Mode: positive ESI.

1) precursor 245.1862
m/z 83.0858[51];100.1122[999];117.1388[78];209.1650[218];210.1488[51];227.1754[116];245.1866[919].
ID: C12H25N2O3+; most likely C12H24N2O3 as [M+H]+. No structure assigned. Retention time: 2.2 min.
Candidates for C12H24N2O3 [M+H]+, with the chance of each: 6-(6-aminohexylamino)-6-oxohexanoic acid, NCCCCCCNC(=O)CCCCC(=O)O (in silico) (0.22); none of these (0.78)
Peak assignments: m/z 83.0858 C6H11+; m/z 100.1122 C6H14N+; m/z 117.1388 C6H17N2+; m/z 209.1650 C12H21N2O+; m/z 210.1488 C12H20NO2+; m/z 227.1754 C12H23N2O2+; m/z 245.1866 C12H25N2O3+ (precursor)

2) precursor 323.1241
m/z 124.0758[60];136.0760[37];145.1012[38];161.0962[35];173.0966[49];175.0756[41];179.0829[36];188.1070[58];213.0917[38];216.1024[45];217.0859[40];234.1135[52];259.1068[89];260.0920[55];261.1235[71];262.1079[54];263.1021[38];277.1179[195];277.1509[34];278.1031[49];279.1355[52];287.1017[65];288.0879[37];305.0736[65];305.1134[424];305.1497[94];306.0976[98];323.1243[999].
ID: Composition C15H19N2O6+; not identified further. Retention time: 2.2 min.
Peak assignments: m/z 124.0758 C7H10NO+; m/z 136.0760 C8H10NO+; m/z 145.1012 C11H13+; m/z 161.0962 C11H13O+; m/z 173.0966 C12H13O+; m/z 175.0756 C11H11O2+; m/z 188.1070 C12H14NO+; m/z 213.0917 C14H13O2+; m/z 216.1024 C13H14NO2+; m/z 217.0859 C13H13O3+; m/z 234.1135 C13H16NO3+; m/z 260.0920 C14H14NO4+; m/z 261.1235 C14H17N2O3+; m/z 262.1079 C14H16NO4+; m/z 263.1021 C13H15N2O4+; m/z 277.1179 C14H17N2O4+; m/z 278.1031 C14H16NO5+; m/z 288.0879 C15H14NO5+; m/z 305.1134 C15H17N2O5+; m/z 306.0976 C15H16NO6+; m/z 323.1243 C15H19N2O6+ (precursor)

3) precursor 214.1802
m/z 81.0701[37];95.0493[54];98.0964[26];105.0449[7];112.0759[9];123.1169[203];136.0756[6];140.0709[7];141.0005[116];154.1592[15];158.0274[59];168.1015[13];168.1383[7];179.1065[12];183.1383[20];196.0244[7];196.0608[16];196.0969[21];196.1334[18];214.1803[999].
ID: C12H24NO2+; most likely C12H23NO2 as [M+H]+. No structure assigned. Retention time: 2.2 min.
Peak assignments: m/z 81.0701 C6H9+; m/z 95.0493 C6H7O+; m/z 98.0964 C6H12N+; m/z 112.0759 C6H10NO+; m/z 123.1169 C9H15+; m/z 154.1592 C10H20N+; m/z 183.1383 C11H19O2+; m/z 214.1803 C12H24NO2+ (precursor)

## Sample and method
Source given for the study: environmental samples
Mass spectrometer: Q Exactive
Study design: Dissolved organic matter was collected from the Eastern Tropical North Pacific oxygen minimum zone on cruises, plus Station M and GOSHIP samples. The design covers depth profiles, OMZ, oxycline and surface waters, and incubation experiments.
Extract: solid phase extraction (PPL), methanol
Material: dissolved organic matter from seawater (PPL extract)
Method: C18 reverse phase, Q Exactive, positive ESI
Study: Lab ETNP 2017 and 2018
MassIVE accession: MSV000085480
